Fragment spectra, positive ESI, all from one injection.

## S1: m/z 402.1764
mz = 89.060, y = 999, ion = C4H9O2+
mz = 101.060, y = 146, ion = C5H9O2+
mz = 133.086, y = 640, ion = C6H13O3+
mz = 177.112, y = 143, ion = C8H17O4+
mz = 275.128, y = 128, ion = C16H19O4+
mz = 303.123, y = 238, ion = C17H19O5+ (loss of CH9NO4)
mz = 321.097, y = 134, ion = C16H17O7+ (loss of C2H11NO2)
mz = 321.134, y = 250, ion = C17H21O6+ (loss of CH7NO3)
mz = 331.118, y = 153, ion = C18H19O6+ (loss of H9NO3)
mz = 349.129, y = 331, ion = C18H21O7+ (loss of 2 H2O + NH3)
mz = 367.102, y = 165
mz = 367.139, y = 352, ion = C18H23O8+ (loss of H2O + NH3)
mz = 385.150, y = 129, ion = C18H25O9+ (loss of NH3)
mz = 385.243, y = 142
Annotation?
C18H28NO9+; most likely C18H24O9 as [M+NH4]+. No structure assigned. Eluted at 240 s.

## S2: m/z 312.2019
mz = 87.044, y = 999, ion = C4H7O2+
mz = 89.060, y = 181, ion = C4H9O2+
mz = 103.075, y = 23
mz = 113.060, y = 81, ion = C6H9O2+
mz = 127.075, y = 34
mz = 131.070, y = 74, ion = C6H11O3+
mz = 133.086, y = 162, ion = C6H13O3+
mz = 157.086, y = 23
mz = 175.097, y = 179
mz = 219.123, y = 86, ion = C10H19O5+ (loss of C3H11NO2)
mz = 263.149, y = 38
mz = 277.166, y = 94, ion = C13H25O6+ (loss of H2O + NH3)
mz = 280.176, y = 28
mz = 312.205, y = 64, ion = C13H30NO7+ (precursor)
Best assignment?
C13H30NO7+; most likely C13H26O7 as [M+NH4]+. No structure assigned. Class: Organooxygen compounds. Eluted at 241 s.
Ranked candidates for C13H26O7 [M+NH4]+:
  COCCOCCOCCOCCOCCOC(C)=O 0.18
  2-methoxy-1,4,7,10,13,16-hexaoxacyclooctadecane, COC1COCCOCCOCCOCCOCCO1 0.07
  COCCOCCOCCOCCOCCOCC=O 0.03
  not listed 0.72

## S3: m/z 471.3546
mz = 96.081, y = 33, ion = C6H10N+
mz = 100.112, y = 203, ion = C6H14N+
mz = 114.091, y = 134, ion = C6H12NO+
mz = 209.165, y = 139, ion = C12H21N2O+
mz = 210.149, y = 151, ion = C12H20NO2+
mz = 227.176, y = 91, ion = C12H23N2O2+
mz = 228.160, y = 123, ion = C12H22NO3+
mz = 245.186, y = 76, ion = C12H25N2O3+
mz = 322.249, y = 31, ion = C18H32N3O2+
mz = 340.260, y = 32, ion = C18H34N3O3+
mz = 341.244, y = 42, ion = C18H33N2O4+
mz = 358.270, y = 76, ion = C18H36N3O4+
mz = 453.345, y = 88, ion = C24H45N4O4+ (loss of H2O)
mz = 471.355, y = 999, ion = C24H47N4O5+ (precursor)
What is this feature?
C24H47N4O5+; most likely C24H46N4O5 as [M+H]+. No structure assigned. Eluted at 241 s.

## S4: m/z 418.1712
mz = 231.102, y = 332
mz = 273.113, y = 363, ion = C16H17O4+
mz = 277.107, y = 366, ion = C15H17O5+
mz = 291.123, y = 397, ion = C16H19O5+
mz = 305.102, y = 398, ion = C16H17O6+
mz = 319.118, y = 679, ion = C17H19O6+ (loss of CH9NO4)
mz = 323.113, y = 364, ion = C16H19O7+ (loss of C2H9NO3)
mz = 337.128, y = 829, ion = C17H21O7+ (loss of CH7NO3)
mz = 347.113, y = 456, ion = C18H19O7+ (loss of H9NO3)
mz = 347.150, y = 358
mz = 355.139, y = 430, ion = C17H23O8+ (loss of CH5NO2)
mz = 365.123, y = 975, ion = C18H21O8+ (loss of 2 H2O + NH3)
mz = 365.161, y = 428
mz = 383.134, y = 999, ion = C18H23O9+ (loss of H2O + NH3)
Identity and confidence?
C18H28NO10+; most likely C18H24O10 as [M+NH4]+. No structure assigned. Eluted at 241 s.

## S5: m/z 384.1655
mz = 127.076, y = 223, ion = C7H11O2+
mz = 173.081, y = 237, ion = C8H13O4+
mz = 257.117, y = 240, ion = C16H17O3+
mz = 275.127, y = 227, ion = C16H19O4+
mz = 285.112, y = 317, ion = C17H17O4+ (loss of CH9NO4)
mz = 303.122, y = 597, ion = C17H19O5+ (loss of CH7NO3)
mz = 321.133, y = 431, ion = C17H21O6+ (loss of CH5NO2)
mz = 331.117, y = 545, ion = C18H19O6+ (loss of 2 H2O + NH3)
mz = 331.154, y = 262
mz = 349.128, y = 999, ion = C18H21O7+ (loss of H2O + NH3)
mz = 349.165, y = 257
mz = 366.155, y = 229, ion = C18H24NO7+ (loss of H2O)
mz = 367.139, y = 846, ion = C18H23O8+ (loss of NH3)
mz = 384.168, y = 312, ion = C18H26NO8+ (precursor)
Which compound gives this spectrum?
Ion formula C18H26NO8+; adduct and structure open. Eluted at 242 s.

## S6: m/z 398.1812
mz = 271.133, y = 270, ion = C17H19O3+
mz = 299.128, y = 438, ion = C18H19O4+ (loss of CH9NO4)
mz = 317.102, y = 350, ion = C17H17O6+ (loss of C2H11NO2)
mz = 317.139, y = 569, ion = C18H21O5+ (loss of CH7NO3)
mz = 327.123, y = 300, ion = C19H19O5+ (loss of H9NO3)
mz = 335.113, y = 354, ion = C17H19O7+ (loss of C2H9NO)
mz = 335.150, y = 323, ion = C18H23O6+ (loss of CH5NO2)
mz = 345.096, y = 261
mz = 345.134, y = 766, ion = C19H21O6+ (loss of 2 H2O + NH3)
mz = 363.107, y = 567
mz = 363.145, y = 999, ion = C19H23O7+ (loss of H2O + NH3)
mz = 381.118, y = 427
mz = 381.157, y = 688
mz = 398.184, y = 392, ion = C19H28NO8+ (precursor)
What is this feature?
C19H28NO8+; most likely C19H24O8 as [M+NH4]+. No structure assigned. Eluted at 244 s.

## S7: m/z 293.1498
mz = 122.060, y = 123, ion = C7H8NO+
mz = 124.076, y = 361, ion = C7H10NO+
mz = 152.071, y = 68, ion = C8H10NO2+
mz = 159.117, y = 31, ion = C12H15+
mz = 163.112, y = 35, ion = C11H15O+
mz = 187.112, y = 36, ion = C13H15O+
mz = 204.138, y = 32, ion = C13H18NO+ (loss of C2H3NO3)
mz = 230.118, y = 35, ion = C14H16NO2+ (loss of CH5NO2)
mz = 247.143, y = 34
mz = 248.128, y = 88, ion = C14H18NO3+ (loss of CH3NO)
mz = 261.124, y = 30, ion = C14H17N2O3+ (loss of CH4O)
mz = 275.139, y = 101, ion = C15H19N2O3+ (loss of H2O)
mz = 276.123, y = 54, ion = C15H18NO4+ (loss of NH3)
mz = 293.150, y = 999, ion = C15H21N2O4+ (precursor)
Best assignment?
C15H21N2O4+; most likely C15H20N2O4 as [M+H]+. No structure assigned. Eluted at 244 s.

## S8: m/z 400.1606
mz = 273.113, y = 348, ion = C16H17O4+
mz = 291.124, y = 223, ion = C16H19O5+
mz = 301.108, y = 370, ion = C17H17O5+ (loss of CH9NO4)
mz = 301.145, y = 348
mz = 305.103, y = 223, ion = C16H17O6+ (loss of C2H9NO3)
mz = 319.119, y = 584, ion = C17H19O6+ (loss of CH7NO3)
mz = 319.155, y = 308
mz = 329.140, y = 285
mz = 337.130, y = 470
mz = 347.113, y = 556, ion = C18H19O7+ (loss of 2 H2O + NH3)
mz = 347.151, y = 525
mz = 365.125, y = 999, ion = C18H21O8+ (loss of H2O + NH3)
mz = 365.162, y = 475
mz = 383.136, y = 540
Which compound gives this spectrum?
C18H26NO9+; most likely C18H22O9 as [M+NH4]+. No structure assigned. Eluted at 247 s.

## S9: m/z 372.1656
mz = 89.060, y = 304, ion = C4H9O2+
mz = 114.091, y = 118
mz = 117.055, y = 999, ion = C5H9O3+
mz = 133.086, y = 213, ion = C6H13O3+
mz = 161.081, y = 96, ion = C7H13O4+
mz = 177.112, y = 49, ion = C8H17O4+
mz = 227.176, y = 40
mz = 273.113, y = 42, ion = C16H17O4+ (loss of CH9NO4)
mz = 291.123, y = 67, ion = C16H19O5+ (loss of CH7NO3)
mz = 309.134, y = 42, ion = C16H21O6+ (loss of CH5NO2)
mz = 319.118, y = 70, ion = C17H19O6+ (loss of 2 H2O + NH3)
mz = 337.129, y = 110, ion = C17H21O7+ (loss of H2O + NH3)
mz = 355.140, y = 58, ion = C17H23O8+ (loss of NH3)
mz = 355.197, y = 76
What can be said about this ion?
Ion formula C17H26NO8+; adduct and structure open. Eluted at 247 s.

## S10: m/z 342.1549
mz = 87.044, y = 823, ion = C4H7O2+
mz = 89.060, y = 174, ion = C4H9O2+
mz = 103.039, y = 999, ion = C4H7O3+
mz = 215.107, y = 139, ion = C14H15O2+
mz = 233.117, y = 245, ion = C14H17O3+
mz = 243.101, y = 138, ion = C15H15O3+ (loss of CH9NO4)
mz = 261.112, y = 293, ion = C15H17O4+ (loss of CH7NO3)
mz = 279.123, y = 334, ion = C15H19O5+ (loss of CH5NO2)
mz = 282.145, y = 287
mz = 289.107, y = 255, ion = C16H17O5+ (loss of 2 H2O + NH3)
mz = 300.156, y = 143
mz = 307.118, y = 478, ion = C16H19O6+ (loss of H2O + NH3)
mz = 324.153, y = 336
mz = 325.128, y = 593, ion = C16H21O7+ (loss of NH3)
Which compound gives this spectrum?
C16H24NO7+; most likely C16H20O7 as [M+NH4]+. No structure assigned. Eluted at 247 s.

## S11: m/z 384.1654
mz = 114.091, y = 235
mz = 228.160, y = 205, ion = C12H22NO3+
mz = 257.117, y = 238, ion = C16H17O3+
mz = 275.128, y = 226, ion = C16H19O4+
mz = 285.113, y = 293, ion = C17H17O4+ (loss of CH9NO4)
mz = 303.123, y = 567, ion = C17H19O5+ (loss of CH7NO3)
mz = 321.134, y = 442, ion = C17H21O6+ (loss of CH5NO2)
mz = 331.118, y = 563, ion = C18H19O6+ (loss of 2 H2O + NH3)
mz = 331.155, y = 276
mz = 349.129, y = 999, ion = C18H21O7+ (loss of H2O + NH3)
mz = 349.166, y = 269
mz = 366.157, y = 208
mz = 367.140, y = 768, ion = C18H23O8+ (loss of NH3)
mz = 384.169, y = 313, ion = C18H26NO8+ (precursor)
What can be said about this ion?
Ion formula C18H26NO8+; adduct and structure open. Eluted at 248 s.

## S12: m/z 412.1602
mz = 285.113, y = 314, ion = C17H17O4+
mz = 303.123, y = 330, ion = C17H19O5+
mz = 313.107, y = 384, ion = C18H17O5+ (loss of CH9NO4)
mz = 313.144, y = 452
mz = 331.118, y = 624, ion = C18H19O6+ (loss of CH7NO3)
mz = 331.155, y = 420
mz = 341.139, y = 315
mz = 349.129, y = 503, ion = C18H21O7+ (loss of CH5NO2)
mz = 359.112, y = 603, ion = C19H19O7+ (loss of 2 H2O + NH3)
mz = 359.150, y = 650
mz = 377.124, y = 999, ion = C19H21O8+ (loss of H2O + NH3)
mz = 377.161, y = 677
mz = 395.134, y = 767, ion = C19H23O9+ (loss of NH3)
mz = 395.173, y = 403
Which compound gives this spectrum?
C19H26NO9+; most likely C19H22O9 as [M+NH4]+. No structure assigned. Eluted at 248 s.

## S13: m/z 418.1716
mz = 95.016, y = 460
mz = 147.047, y = 501
mz = 277.108, y = 382, ion = C15H17O5+
mz = 291.123, y = 408, ion = C16H19O5+
mz = 305.102, y = 360, ion = C16H17O6+
mz = 319.118, y = 631, ion = C17H19O6+ (loss of CH9NO4)
mz = 323.113, y = 391, ion = C16H19O7+ (loss of C2H9NO3)
mz = 337.128, y = 768, ion = C17H21O7+ (loss of CH7NO3)
mz = 347.113, y = 429, ion = C18H19O7+ (loss of H9NO3)
mz = 347.150, y = 347
mz = 355.139, y = 407, ion = C17H23O8+ (loss of CH5NO2)
mz = 365.123, y = 904, ion = C18H21O8+ (loss of 2 H2O + NH3)
mz = 365.161, y = 418
mz = 383.134, y = 999, ion = C18H23O9+ (loss of H2O + NH3)
What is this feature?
C18H28NO10+; most likely C18H24O10 as [M+NH4]+. No structure assigned. Eluted at 248 s.

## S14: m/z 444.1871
mz = 299.128, y = 317, ion = C18H19O4+
mz = 303.123, y = 300, ion = C17H19O5+
mz = 317.139, y = 331, ion = C18H21O5+
mz = 327.123, y = 309, ion = C19H19O5+
mz = 331.118, y = 325, ion = C18H19O6+
mz = 345.134, y = 713, ion = C19H21O6+ (loss of CH9NO4)
mz = 349.129, y = 302, ion = C18H21O7+ (loss of C2H9NO3)
mz = 363.107, y = 342, ion = C18H19O8+ (loss of C2H11NO2)
mz = 363.145, y = 647, ion = C19H23O7+ (loss of CH7NO3)
mz = 373.128, y = 471, ion = C20H21O7+ (loss of H9NO3)
mz = 381.156, y = 283, ion = C19H25O8+ (loss of CH5NO2)
mz = 391.139, y = 848, ion = C20H23O8+ (loss of 2 H2O + NH3)
mz = 409.150, y = 999, ion = C20H25O9+ (loss of H2O + NH3)
mz = 427.166, y = 338
What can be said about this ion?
C20H30NO10+; most likely C20H26O10 as [M+NH4]+. No structure assigned. Eluted at 249 s.

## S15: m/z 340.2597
mz = 96.081, y = 111, ion = C6H10N+
mz = 114.091, y = 192, ion = C6H12NO+
mz = 115.075, y = 24, ion = C6H11O2+
mz = 209.165, y = 30, ion = C12H21N2O+
mz = 210.113, y = 28, ion = C11H16NO3+
mz = 227.176, y = 26, ion = C12H23N2O2+
mz = 228.160, y = 81, ion = C12H22NO3+
mz = 305.102, y = 19
mz = 305.139, y = 23
mz = 322.129, y = 29
mz = 322.248, y = 43, ion = C18H32N3O2+ (loss of H2O)
mz = 323.112, y = 22
mz = 323.151, y = 22
mz = 340.259, y = 999, ion = C18H34N3O3+ (precursor)
Annotation?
C18H34N3O3+; most likely C18H33N3O3 as [M+H]+. No structure assigned. Eluted at 249 s.
Ranked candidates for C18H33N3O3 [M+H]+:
  O=C1CCCCCNC(=O)CCCCCNC(=O)CCCCCN1 0.10
  not listed 0.90

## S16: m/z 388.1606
mz = 247.097, y = 292, ion = C14H15O4+
mz = 261.113, y = 343, ion = C15H17O4+
mz = 289.107, y = 465, ion = C16H17O5+ (loss of CH9NO4)
mz = 289.144, y = 307
mz = 293.102, y = 277, ion = C15H17O6+ (loss of C2H9NO3)
mz = 307.118, y = 718, ion = C16H19O6+ (loss of CH7NO3)
mz = 317.102, y = 276, ion = C17H17O6+ (loss of H9NO3)
mz = 317.139, y = 350
mz = 325.128, y = 525, ion = C16H21O7+ (loss of CH5NO2)
mz = 335.113, y = 677, ion = C17H19O7+ (loss of 2 H2O + NH3)
mz = 335.150, y = 502
mz = 353.123, y = 999, ion = C17H21O8+ (loss of H2O + NH3)
mz = 353.160, y = 409
mz = 371.134, y = 388, ion = C17H23O9+ (loss of NH3)
What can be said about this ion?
Ion formula C17H26NO9+; adduct and structure open. Eluted at 250 s.

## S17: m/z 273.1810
mz = 96.081, y = 513, ion = C6H10N+
mz = 97.065, y = 64, ion = C6H9O+
mz = 100.076, y = 210, ion = C5H10NO+
mz = 111.044, y = 116, ion = C6H7O2+
mz = 114.091, y = 999, ion = C6H12NO+
mz = 128.071, y = 178, ion = C6H10NO2+
mz = 129.091, y = 354, ion = C7H13O2+
mz = 146.118, y = 133, ion = C7H16NO2+
mz = 178.123, y = 123, ion = C11H16NO+ (loss of C2H9NO3)
mz = 180.139, y = 73, ion = C11H18NO+ (loss of C2H7NO3)
mz = 206.118, y = 459, ion = C12H16NO2+ (loss of CH9NO2)
mz = 224.128, y = 750, ion = C12H18NO3+ (loss of CH7NO)
mz = 228.160, y = 389, ion = C12H22NO3+ (loss of CH3NO)
mz = 256.155, y = 782, ion = C13H22NO4+ (loss of NH3)
Annotation?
C13H25N2O4+; most likely C13H24N2O4 as [M+H]+. No structure assigned. Eluted at 251 s.
Ranked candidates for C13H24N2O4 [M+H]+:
  COC(=O)CCCCCNC(=O)CCCCC(N)=O (in silico) 0.19
  not listed 0.81

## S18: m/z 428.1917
mz = 301.107, y = 358, ion = C17H17O5+
mz = 311.128, y = 338, ion = C19H19O4+
mz = 329.102, y = 342, ion = C18H17O6+ (loss of C2H13NO3)
mz = 329.139, y = 635, ion = C19H21O5+ (loss of CH9NO4)
mz = 347.113, y = 603, ion = C18H19O7+ (loss of C2H11NO2)
mz = 347.150, y = 632, ion = C19H23O6+ (loss of CH7NO3)
mz = 357.134, y = 450, ion = C20H21O6+ (loss of H9NO3)
mz = 365.123, y = 464, ion = C18H21O8+ (loss of C2H9NO)
mz = 375.106, y = 474
mz = 375.145, y = 909, ion = C20H23O7+ (loss of 2 H2O + NH3)
mz = 393.117, y = 814
mz = 393.156, y = 999, ion = C20H25O8+ (loss of H2O + NH3)
mz = 411.128, y = 448
mz = 411.167, y = 414
Annotation?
C20H30NO9+; most likely C20H26O9 as [M+NH4]+. No structure assigned. Eluted at 251 s.

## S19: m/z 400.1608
mz = 273.112, y = 307, ion = C16H17O4+
mz = 291.123, y = 240, ion = C16H19O5+
mz = 301.107, y = 410, ion = C17H17O5+ (loss of CH9NO4)
mz = 301.143, y = 364
mz = 319.118, y = 617, ion = C17H19O6+ (loss of CH7NO3)
mz = 319.154, y = 313
mz = 329.139, y = 300
mz = 337.128, y = 518, ion = C17H21O7+ (loss of CH5NO2)
mz = 347.112, y = 585, ion = C18H19O7+ (loss of 2 H2O + NH3)
mz = 347.150, y = 606
mz = 365.123, y = 999, ion = C18H21O8+ (loss of H2O + NH3)
mz = 365.161, y = 523
mz = 383.134, y = 551, ion = C18H23O9+ (loss of NH3)
mz = 383.172, y = 219
Best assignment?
C18H26NO9+; most likely C18H22O9 as [M+NH4]+. No structure assigned. Eluted at 253 s.

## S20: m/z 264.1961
mz = 93.070, y = 12, ion = C7H9+
mz = 98.096, y = 86, ion = C6H12N+
mz = 107.086, y = 71, ion = C8H11+
mz = 121.101, y = 236, ion = C9H13+
mz = 123.117, y = 36, ion = C9H15+
mz = 124.112, y = 119, ion = C8H14N+
mz = 149.096, y = 60, ion = C10H13O+
mz = 167.107, y = 65, ion = C10H15O2+ (loss of C6H11N)
mz = 220.206, y = 32, ion = C15H26N+ (loss of CO2)
mz = 232.145, y = 42, ion = C15H20O2+•
mz = 246.113, y = 20
mz = 246.149, y = 14
mz = 246.185, y = 14, ion = C16H24NO+ (loss of H2O)
mz = 264.196, y = 999, ion = C16H26NO2+ (precursor)
Which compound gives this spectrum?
Ion formula C16H26NO2+; adduct and structure open. Eluted at 253 s.

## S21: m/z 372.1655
mz = 89.060, y = 561, ion = C4H9O2+
mz = 96.081, y = 190
mz = 100.112, y = 316
mz = 114.091, y = 999
mz = 129.091, y = 185, ion = C7H13O2+
mz = 133.086, y = 481, ion = C6H13O3+
mz = 146.118, y = 309
mz = 209.165, y = 190
mz = 227.176, y = 278
mz = 242.175, y = 800, ion = C13H24NO3+
mz = 259.202, y = 553
mz = 319.118, y = 159, ion = C17H19O6+ (loss of 2 H2O + NH3)
mz = 337.128, y = 239, ion = C17H21O7+ (loss of H2O + NH3)
mz = 355.265, y = 212
Annotation?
Ion formula C17H26NO8+; adduct and structure open. Eluted at 253 s.

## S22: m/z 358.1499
mz = 203.107, y = 217, ion = C13H15O2+
mz = 231.102, y = 339, ion = C14H15O3+
mz = 249.112, y = 291, ion = C14H17O4+
mz = 259.097, y = 314, ion = C15H15O4+ (loss of CH9NO4)
mz = 259.133, y = 253
mz = 277.108, y = 586, ion = C15H17O5+ (loss of CH7NO3)
mz = 277.143, y = 273
mz = 287.128, y = 227
mz = 295.118, y = 558, ion = C15H19O6+ (loss of CH5NO2)
mz = 305.102, y = 500, ion = C16H17O6+ (loss of 2 H2O + NH3)
mz = 305.139, y = 466
mz = 323.113, y = 999, ion = C16H19O7+ (loss of H2O + NH3)
mz = 323.149, y = 515
mz = 341.124, y = 556, ion = C16H21O8+ (loss of NH3)
What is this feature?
C16H24NO8+; most likely C16H20O8 as [M+NH4]+. No structure assigned. Eluted at 253 s.

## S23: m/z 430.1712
mz = 89.060, y = 332, ion = C4H9O2+
mz = 289.108, y = 305, ion = C16H17O5+
mz = 303.123, y = 419, ion = C17H19O5+
mz = 331.118, y = 527, ion = C18H19O6+ (loss of CH9NO4)
mz = 331.155, y = 347
mz = 349.128, y = 715, ion = C18H21O7+ (loss of CH7NO3)
mz = 359.112, y = 308, ion = C19H19O7+ (loss of H9NO3)
mz = 359.150, y = 342
mz = 367.139, y = 440, ion = C18H23O8+ (loss of CH5NO2)
mz = 377.123, y = 733, ion = C19H21O8+ (loss of 2 H2O + NH3)
mz = 377.161, y = 446
mz = 395.134, y = 999, ion = C19H23O9+ (loss of H2O + NH3)
mz = 395.173, y = 322
mz = 413.141, y = 383
What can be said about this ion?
C19H28NO10+; most likely C19H24O10 as [M+NH4]+. No structure assigned. Eluted at 254 s.

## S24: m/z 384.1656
mz = 257.118, y = 251, ion = C16H17O3+
mz = 275.128, y = 215, ion = C16H19O4+
mz = 285.113, y = 311, ion = C17H17O4+ (loss of CH9NO4)
mz = 285.149, y = 198
mz = 303.123, y = 546, ion = C17H19O5+ (loss of CH7NO3)
mz = 313.144, y = 180
mz = 321.134, y = 423, ion = C17H21O6+ (loss of CH5NO2)
mz = 331.118, y = 558, ion = C18H19O6+ (loss of 2 H2O + NH3)
mz = 331.155, y = 290
mz = 349.129, y = 999, ion = C18H21O7+ (loss of H2O + NH3)
mz = 349.166, y = 312
mz = 366.156, y = 198, ion = C18H24NO7+ (loss of H2O)
mz = 367.140, y = 840, ion = C18H23O8+ (loss of NH3)
mz = 384.168, y = 293, ion = C18H26NO8+ (precursor)
What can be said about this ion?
Ion formula C18H26NO8+; adduct and structure open. Eluted at 254 s.

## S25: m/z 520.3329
mz = 87.044, y = 97, ion = C4H7O2+
mz = 89.060, y = 999, ion = C4H9O2+ (piece *CCOCCO)
mz = 131.070, y = 33, ion = C6H11O3+
mz = 133.086, y = 693, ion = C6H13O3+ (piece *CCOCCOCCO)
mz = 175.097, y = 20, ion = C8H15O4+
mz = 177.112, y = 188, ion = C8H17O4+ (piece *CCOCCOCCOCCO)
mz = 221.139, y = 37, ion = C10H21O5+ (piece *CCOCCOCCOCCOCCO)
mz = 503.307, y = 103, ion = C22H47O12+ (loss of NH3)
Annotation?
C22H46O12, seen as [M+NH4]+. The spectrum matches undecaethylene glycol, OCCOCCOCCOCCOCCOCCOCCOCCOCCOCCOCCO (MSI level 2). Eluted at 254 s.

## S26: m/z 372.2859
mz = 89.060, y = 192
mz = 96.081, y = 70, ion = C6H10N+
mz = 100.112, y = 96, ion = C6H14N+
mz = 114.091, y = 400, ion = C6H12NO+
mz = 129.091, y = 74, ion = C7H13O2+
mz = 133.086, y = 149
mz = 146.118, y = 135, ion = C7H16NO2+
mz = 209.165, y = 75, ion = C12H21N2O+
mz = 227.176, y = 106, ion = C12H23N2O2+
mz = 242.175, y = 372, ion = C13H24NO3+
mz = 259.202, y = 251, ion = C13H27N2O3+
mz = 337.128, y = 81
mz = 355.263, y = 115
mz = 372.286, y = 999, ion = C19H38N3O4+ (precursor)
Which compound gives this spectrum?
C19H38N3O4+; most likely C19H37N3O4 as [M+H]+. No structure assigned. Eluted at 254 s.
Ranked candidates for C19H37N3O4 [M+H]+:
  COC(=O)CCCCCNC(=O)CCCCCNC(=O)CCCCCN (in silico) 0.16
  not listed 0.84

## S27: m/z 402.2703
mz = 89.060, y = 780, ion = C4H9O2+
mz = 103.075, y = 999, ion = C5H11O2+
mz = 133.086, y = 539, ion = C6H13O3+
mz = 147.102, y = 340, ion = C7H15O3+
mz = 177.111, y = 136
mz = 275.123, y = 114
mz = 303.117, y = 192
mz = 321.127, y = 234
mz = 331.111, y = 132
mz = 339.137, y = 132
mz = 349.121, y = 271
mz = 367.095, y = 126
mz = 367.130, y = 328
mz = 385.233, y = 172
Which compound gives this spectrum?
C17H40NO9+; most likely C17H36O9 as [M+NH4]+. No structure assigned. Eluted at 254 s.
Ranked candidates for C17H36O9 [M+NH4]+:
  COCCOCCOCCOCCOCCOCCOCCOCCO 0.44
  not listed 0.56

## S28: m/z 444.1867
mz = 97.029, y = 810, ion = C5H5O2+
mz = 99.044, y = 297, ion = C5H7O2+
mz = 111.044, y = 377, ion = C6H7O2+
mz = 141.055, y = 344, ion = C7H9O3+
mz = 155.071, y = 360, ion = C8H11O3+
mz = 173.081, y = 999, ion = C8H13O4+
mz = 317.139, y = 246, ion = C18H21O5+
mz = 345.135, y = 407, ion = C19H21O6+ (loss of CH9NO4)
mz = 363.146, y = 460
mz = 373.129, y = 294, ion = C20H21O7+ (loss of H9NO3)
mz = 381.156, y = 221
mz = 391.140, y = 597, ion = C20H23O8+ (loss of 2 H2O + NH3)
mz = 409.151, y = 670, ion = C20H25O9+ (loss of H2O + NH3)
mz = 427.166, y = 223
Best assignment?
C20H30NO10+; most likely C20H26O10 as [M+NH4]+. No structure assigned. Eluted at 255 s.

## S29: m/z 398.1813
mz = 257.118, y = 212, ion = C16H17O3+
mz = 271.133, y = 256, ion = C17H19O3+
mz = 299.128, y = 399, ion = C18H19O4+ (loss of CH9NO4)
mz = 317.102, y = 246, ion = C17H17O6+ (loss of C2H11NO2)
mz = 317.139, y = 558, ion = C18H21O5+ (loss of CH7NO3)
mz = 327.123, y = 251, ion = C19H19O5+ (loss of H9NO3)
mz = 335.113, y = 288, ion = C17H19O7+ (loss of C2H9NO)
mz = 335.150, y = 350, ion = C18H23O6+ (loss of CH5NO2)
mz = 345.134, y = 682, ion = C19H21O6+ (loss of 2 H2O + NH3)
mz = 363.107, y = 402
mz = 363.145, y = 999, ion = C19H23O7+ (loss of H2O + NH3)
mz = 381.117, y = 316
mz = 381.156, y = 661
mz = 398.177, y = 285, ion = C19H28NO8+ (precursor)
Identity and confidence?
C19H28NO8+; most likely C19H24O8 as [M+NH4]+. No structure assigned. Eluted at 255 s.

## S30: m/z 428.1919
mz = 101.060, y = 374, ion = C5H9O2+
mz = 287.128, y = 308, ion = C17H19O4+
mz = 301.144, y = 362, ion = C18H21O4+
mz = 329.139, y = 641, ion = C19H21O5+ (loss of CH9NO4)
mz = 347.112, y = 548, ion = C18H19O7+ (loss of C2H11NO2)
mz = 347.150, y = 699, ion = C19H23O6+ (loss of CH7NO3)
mz = 357.134, y = 428, ion = C20H21O6+ (loss of H9NO3)
mz = 365.123, y = 470, ion = C18H21O8+ (loss of C2H9NO)
mz = 375.106, y = 428
mz = 375.145, y = 880, ion = C20H23O7+ (loss of 2 H2O + NH3)
mz = 393.117, y = 776
mz = 393.156, y = 999, ion = C20H25O8+ (loss of H2O + NH3)
mz = 411.128, y = 426
mz = 411.167, y = 423, ion = C20H27O9+ (loss of NH3)
Best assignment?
C20H30NO9+; most likely C20H26O9 as [M+NH4]+. No structure assigned. Eluted at 257 s.

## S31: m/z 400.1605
mz = 273.113, y = 340, ion = C16H17O4+
mz = 291.123, y = 269, ion = C16H19O5+
mz = 301.107, y = 395, ion = C17H17O5+ (loss of CH9NO4)
mz = 301.144, y = 407
mz = 319.118, y = 634, ion = C17H19O6+ (loss of CH7NO3)
mz = 319.155, y = 346
mz = 329.139, y = 348
mz = 337.129, y = 540, ion = C17H21O7+ (loss of CH5NO2)
mz = 347.113, y = 602, ion = C18H19O7+ (loss of 2 H2O + NH3)
mz = 347.150, y = 618
mz = 365.123, y = 999, ion = C18H21O8+ (loss of H2O + NH3)
mz = 365.161, y = 634
mz = 383.134, y = 535, ion = C18H23O9+ (loss of NH3)
mz = 383.172, y = 256
Identity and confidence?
C18H26NO9+; most likely C18H22O9 as [M+NH4]+. No structure assigned. Eluted at 258 s.

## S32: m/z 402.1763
mz = 89.060, y = 733, ion = C4H9O2+
mz = 103.075, y = 999, ion = C5H11O2+
mz = 133.086, y = 579, ion = C6H13O3+
mz = 147.102, y = 372, ion = C7H15O3+
mz = 275.128, y = 208, ion = C16H19O4+
mz = 289.107, y = 200, ion = C16H17O5+
mz = 303.123, y = 338, ion = C17H19O5+ (loss of CH9NO4)
mz = 321.134, y = 418, ion = C17H21O6+ (loss of CH7NO3)
mz = 331.118, y = 218, ion = C18H19O6+ (loss of H9NO3)
mz = 339.144, y = 242, ion = C17H23O7+ (loss of CH5NO2)
mz = 349.128, y = 515, ion = C18H21O7+ (loss of 2 H2O + NH3)
mz = 367.139, y = 609, ion = C18H23O8+ (loss of H2O + NH3)
mz = 385.149, y = 237, ion = C18H25O9+ (loss of NH3)
mz = 385.243, y = 202
Annotation?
C18H28NO9+; most likely C18H24O9 as [M+NH4]+. No structure assigned. Eluted at 258 s.

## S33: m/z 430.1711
mz = 87.044, y = 396, ion = C4H7O2+
mz = 89.060, y = 999, ion = C4H9O2+
mz = 103.039, y = 357, ion = C4H7O3+
mz = 113.060, y = 351, ion = C6H9O2+
mz = 133.086, y = 777, ion = C6H13O3+
mz = 303.122, y = 362, ion = C17H19O5+
mz = 331.117, y = 518
mz = 331.154, y = 344
mz = 349.127, y = 736
mz = 359.149, y = 356
mz = 367.139, y = 462, ion = C18H23O8+ (loss of CH5NO2)
mz = 377.121, y = 698
mz = 377.160, y = 474
mz = 395.132, y = 944
Best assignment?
C19H28NO10+; most likely C19H24O10 as [M+NH4]+. No structure assigned. Eluted at 260 s.

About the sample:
Source given for the study: environmental samples
MS platform: Q Exactive
Study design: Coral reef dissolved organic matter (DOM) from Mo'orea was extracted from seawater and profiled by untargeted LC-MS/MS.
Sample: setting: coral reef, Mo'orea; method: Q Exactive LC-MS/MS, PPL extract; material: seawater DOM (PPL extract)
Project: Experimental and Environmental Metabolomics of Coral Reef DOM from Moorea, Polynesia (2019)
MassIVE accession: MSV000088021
